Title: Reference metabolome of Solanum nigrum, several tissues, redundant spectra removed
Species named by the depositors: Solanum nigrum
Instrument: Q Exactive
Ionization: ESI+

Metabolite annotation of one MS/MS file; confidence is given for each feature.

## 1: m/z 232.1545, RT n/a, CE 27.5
[232.1545,31.7] C11H22NO4+ (precursor), [173.0811,10.2] C8H13O4+, [170.1177,6.4], [85.0291,100.0] C4H5O2+, [60.0817,8.2] C3H10N+
-> Lipid CAR 4:0 (C11H22NO4, [M]+), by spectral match. Compound class: acylcarnitine.

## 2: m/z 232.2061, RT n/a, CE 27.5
[232.2061,100.0] C16H26N+ (precursor), [176.1436,63.1] C12H18N+, [118.0655,8.8] C8H8N+, [57.0708,3.6] C4H9+
-> Composition C16H26N+; not identified further.

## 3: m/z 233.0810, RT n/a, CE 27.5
[233.0809,79.5] C13H13O4+ (precursor), [215.0704,100.0] C13H11O3+, [200.0470,16.1] C12H8O3+•, [191.0340,10.9] C10H7O4+, [187.0755,51.9] C12H11O2+
[172.0521,8.9], [159.0806,14.7] C11H11O+, [131.0857,6.1] C10H11+, [129.0702,18.0] C10H9+, [128.0622,10.2] C10H8+•
[119.0858,4.5] C9H11+, [105.0705,4.0] C8H9+, [91.0549,4.6] C7H7+, [79.0550,4.5] C6H7+
-> Composition C13H13O4+; not identified further.

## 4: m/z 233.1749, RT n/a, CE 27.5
[197.1535,40.7] C12H21O2+, [179.1430,76.1] C12H19O+, [161.1326,91.1] C12H17+, [133.1013,32.5] C10H13+, [119.0859,43.9] C9H11+
[105.0704,31.1] C8H9+, [97.0653,27.4] C6H9O+, [95.0861,100.0] C7H11+, [93.0705,26.5] C7H9+, [91.0549,23.0] C7H7+
[81.0706,87.3] C6H9+, [69.0707,22.7] C5H9+, [67.0551,36.0] C5H7+, [55.0551,22.1] C4H7+
-> Ion C12H25O4+, likely [M+H]+ of C12H24O4; structure open.
Ranked candidates for C12H24O4 [M+H]+: 11,12-dihydroxydodecanoic acid, O=C(O)CCCCCCCCCC(O)CO 0.04; O=C(O)CCCCC(O)CCCCCCO (in silico) 0.03; O=C(O)CCCCCC(O)CCCCCO (in silico) 0.03; other 0.90

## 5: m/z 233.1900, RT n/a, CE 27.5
[233.1901,100.0] C16H25O+ (precursor), [215.1797,61.9] C16H23+, [149.1326,23.9] C11H17+, [145.1013,21.9] C11H13+, [135.1170,43.6] C10H15+
[131.0858,21.6] C10H11+, [121.1015,36.0] C9H13+, [107.0860,37.7] C8H11+, [95.0861,22.8] C7H11+, [93.0705,59.6] C7H9+
[91.0548,24.8] C7H7+, [81.0706,31.9] C6H9+, [79.0550,49.5] C6H7+, [67.0551,29.6] C5H7+
-> Composition C16H25O+; not identified further.

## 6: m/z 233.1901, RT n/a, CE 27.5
[233.1901,100.0] C16H25O+ (precursor), [215.1796,64.4] C16H23+, [149.1326,26.9] C11H17+, [145.1013,24.8] C11H13+, [135.1169,47.8] C10H15+
[131.0858,25.5] C10H11+, [121.1015,33.6] C9H13+, [107.0860,37.5] C8H11+, [95.0861,22.8] C7H11+, [93.0705,55.9] C7H9+
[91.0548,24.3] C7H7+, [81.0706,33.6] C6H9+, [79.0550,45.3] C6H7+, [67.0551,31.2] C5H7+
-> Composition C16H25O+; not identified further.

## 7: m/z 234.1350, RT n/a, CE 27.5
[234.1350,80.3] C11H16N5O+ (precursor), [136.0619,100.0] C5H6N5+, [81.0706,4.5] C6H9+
-> Composition C11H16N5O+; not identified further. Class: Imidazopyrimidines.

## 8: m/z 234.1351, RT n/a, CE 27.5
[234.1350,80.7] C11H16N5O+ (precursor), [136.0619,100.0] C5H6N5+, [81.0706,4.4] C6H9+
-> Ion C11H16N5O+, likely [M+H]+ of C11H15N5O; structure open. Class: Imidazopyrimidines.
Ranked candidates for C11H15N5O [M+H]+: 9-(5-ethyloxolan-2-yl)purin-6-amine, CCC1CCC(n2cnc3c(N)ncnc32)O1 0.04; 9-[(2R,4S,5R)-4,5-dimethyloxolan-2-yl]purin-6-amine, CC1CC(n2cnc3c(N)ncnc32)OC1C 0.04; 9-[(5R)-3,5-dimethyloxolan-2-yl]purin-6-amine, CC1CC(C)C(n2cnc3c(N)ncnc32)O1 0.03; other 0.89

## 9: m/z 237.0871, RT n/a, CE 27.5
[237.0877,8.2] C11H13N2O4+ (precursor), [220.0607,6.2] C11H10NO4+, [202.0501,7.1] C11H8NO3+, [192.0658,12.1] C10H10NO3+, [191.0819,4.2] C10H11N2O2+
[174.0552,16.5] C10H8NO2+, [150.0552,4.6] C8H8NO2+ (piece *C(=O)c1ccccc1NC=O), [148.0392,4.7] C8H6NO2+ (piece *C(=O)c1ccccc1NC=O), [146.0602,100.0] C9H8NO+, [136.0759,16.5] C8H10NO+
[118.0655,10.0] C8H8N+, [94.0658,9.8] C6H8N+, [74.0245,6.2] C2H4NO2+
-> [M+H]+ of Formylkynurenine (C11H12N2O4); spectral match. O=CNc1ccccc1C(=O)CC(N)C(=O)O. Class: Organic oxygen compounds > Organooxygen compounds.

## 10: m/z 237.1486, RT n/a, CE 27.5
[237.1478,40.2] C14H21O3+ (precursor), [219.1379,32.1] C14H19O2+, [191.1432,18.1] C13H19O+, [131.0856,18.3] C10H11+, [119.0858,18.1] C9H11+
[109.0652,43.4] C7H9O+, [107.0859,27.3] C8H11+, [105.0704,19.3] C8H9+, [95.0862,24.2] C7H11+, [93.0705,25.5] C7H9+
[91.0548,23.0] C7H7+, [81.0706,100.0] C6H9+, [79.0550,34.8] C6H7+, [67.0551,22.1] C5H7+
-> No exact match. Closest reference: FA 18:2;O3 ([M+H-2H2O]+ 293.2111), shifted by -56.0626 (-C4H8). Ion formula C14H21O3+. The scaffold is a hypothesis.

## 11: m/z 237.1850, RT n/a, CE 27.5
[237.1849,31.3] C15H25O2+ (precursor), [219.1747,37.5] C15H23O+, [159.1171,20.4] C12H15+, [135.1171,20.8] C10H15+, [121.1014,25.1] C9H13+
[109.1016,21.8] C8H13+, [109.0652,21.5] C7H9O+, [107.0859,21.1] C8H11+, [95.0861,30.4] C7H11+, [93.0705,32.3] C7H9+
[83.0499,100.0] C5H7O+, [81.0706,41.1] C6H9+, [69.0707,24.2] C5H9+, [55.0552,23.7] C4H7+
-> Ion C15H25O2+, likely [M+H]+ of C15H24O2; structure open.

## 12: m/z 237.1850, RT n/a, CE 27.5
[237.1853,14.7] C15H25O2+ (precursor), [219.1745,100.0] C15H23O+, [204.1510,10.3] C14H20O+•, [189.1276,8.5] C13H17O+, [163.1118,9.6] C11H15O+
[149.0963,11.9] C10H13O+, [121.1015,8.5] C9H13+, [111.0809,21.5] C7H11O+, [107.0860,8.4] C8H11+, [97.0653,10.0] C6H9O+
[95.0862,10.2] C7H11+, [93.0705,9.2] C7H9+, [81.0706,15.1] C6H9+, [67.0552,8.9] C5H7+
-> Ion C15H25O2+, likely [M+H]+ of C15H24O2; structure open. Class: Prenol lipids.
Ranked candidates for C15H24O2 [M+H]+: CC1=CC2C(CC1=O)C(C)CC(O)C2C(C)C 0.24; Carissone, CC1=C2CC(C(C)(C)O)CCC2(C)CCC1=O 0.21; 11-hydroxyeremophil-1(10)-en-2-one, CC1CC(=O)C=C2CCC(C(C)(C)O)CC21C 0.04; CC1CC(=O)C2=C1CC(C(C)(C)O)CCC2C 0.03; other 0.48

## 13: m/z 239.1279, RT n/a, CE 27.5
[239.1273,42.6] C13H19O4+ (precursor), [221.1171,19.3] C13H17O3+, [175.1119,35.1] C12H15O+, [161.0963,44.3] C11H13O+, [151.1118,21.1] C10H15O+
[149.0963,100.0] C10H13O+, [135.0807,44.5] C9H11O+, [133.1013,23.3] C10H13+, [129.0549,30.8] C6H9O3+, [119.0858,20.1] C9H11+
[111.0444,22.4] C6H7O2+, [91.0548,21.5] C7H7+, [81.0705,19.9] C6H9+, [81.0342,21.8] C5H5O+
-> Composition C13H19O4+; not identified further.

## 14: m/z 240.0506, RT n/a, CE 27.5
[240.0504,26.8] C10H10NO6+ (precursor), [194.1177,5.8], [155.0466,6.6], [124.0396,100.0] C6H6NO2+
-> Ion C10H10NO6+, likely [M+H]+ of C10H9NO6; structure open.
Ranked candidates for C10H9NO6 [M+H]+: O=C(O)CC(OC(=O)c1ccncc1)C(=O)O (in silico) 0.15; other 0.85

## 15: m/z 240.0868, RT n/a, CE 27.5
[240.0871,100.0] C11H14NO5+ (precursor), [222.0764,21.5] C11H12NO4+, [194.0813,10.2] C10H12NO3+, [154.0500,32.8] C7H8NO3+, [152.0706,6.5] C8H10NO2+
[126.0553,16.3] C6H8NO2+, [120.0815,6.5] C8H10N+, [108.0449,4.4] C6H6NO+, [87.0447,35.4] C4H7O2+, [84.0815,5.2] C5H10N+
[82.0376,4.7], [81.0343,9.6] C5H5O+, [70.0660,4.9] C4H8N+, [69.0343,13.6] C4H5O+
-> Ion C11H14NO5+, likely [M+H]+ of C11H13NO5; structure open.

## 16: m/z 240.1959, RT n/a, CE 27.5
[240.1960,61.1] C14H26NO2+ (precursor), [196.1698,100.0] C12H22NO+, [124.0760,4.3] C7H10NO+
-> Composition C14H26NO2+; not identified further.

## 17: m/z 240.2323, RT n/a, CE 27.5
[240.2323,24.2] C15H30NO+ (precursor), [222.2217,100.0] C15H28N+, [135.1168,4.2], [107.0861,5.0] C8H11+, [95.0861,15.0] C7H11+
[93.0704,8.5] C7H9+, [81.0706,10.7] C6H9+, [79.0549,5.6] C6H7+, [69.0707,6.3] C5H9+, [67.0551,10.5] C5H7+
[58.0660,7.2] C3H8N+, [55.0550,4.3] C4H7+
-> Composition C15H30NO+; not identified further.

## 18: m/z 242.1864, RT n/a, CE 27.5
[242.1865,16.8] C12H24N3O2+ (precursor), [129.1025,100.0] C6H13N2O+, [86.0971,15.5] C5H12N+, [84.0815,47.7] C5H10N+
-> Composition C12H24N3O2+; not identified further. Class: Carboxylic acids and derivatives.
Ranked candidates: isoleucyl-lysine, CCC(C)C(N)C(=O)NC(CCCCN)C(=O)O as [M+H-H2O]+ 0.09; 3-(4-aminobutyl)-6-(2-methylpropyl)piperazine-2,5-dione, CC(C)CC1NC(=O)C(CCCCN)NC1=O as [M+H]+ 0.08; other 0.83

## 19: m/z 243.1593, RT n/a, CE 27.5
[243.1590,100.0] C13H23O4+ (precursor), [151.1118,30.5] C10H15O+, [133.1013,46.9] C10H13+, [109.1016,37.9] C8H13+, [107.0859,37.9] C8H11+
[105.0703,48.5] C8H9+, [93.0705,24.1] C7H9+, [91.0548,60.4] C7H7+, [85.0655,23.2] C5H9O+, [81.0706,96.9] C6H9+
[79.0550,37.8] C6H7+, [71.0500,41.1] C4H7O+, [67.0551,90.2] C5H7+, [57.0344,39.1] C3H5O+
-> Composition C13H23O4+; not identified further.
Ranked candidates for C13H22O4 [M+H]+: O=C(CCCCCCCC1CO1)OCC1CO1 (in silico) 0.08; other 0.92

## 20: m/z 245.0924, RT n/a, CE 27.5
[245.0926,32.9] C13H13N2O3+ (precursor), [227.0816,44.7] C13H11N2O2+, [201.1024,14.5] C12H13N2O+, [200.0709,6.9] C12H10NO2+, [185.0711,46.3] C11H9N2O+
[184.0759,16.7] C12H10NO+, [160.0759,8.2] C10H10NO+, [159.0918,100.0] C10H11N2+, [158.0840,6.3], [157.0762,7.1] C10H9N2+
[142.0653,8.3] C10H8N+, [132.0810,46.3] C9H10N+, [130.0653,8.9] C9H8N+, [72.0816,4.6]
-> Composition C13H13N2O3+; not identified further.
Ranked candidates for C13H12N2O3 [M+H]+: O=C(O)CC(=O)NC=Cc1c[nH]c2ccccc12 (in silico) 0.10; 4-(1H-indol-3-yl)-2-oxopyrrolidine-3-carboxylic acid, O=C(O)C1C(=O)NCC1c1c[nH]c2ccccc12 0.08; other 0.82
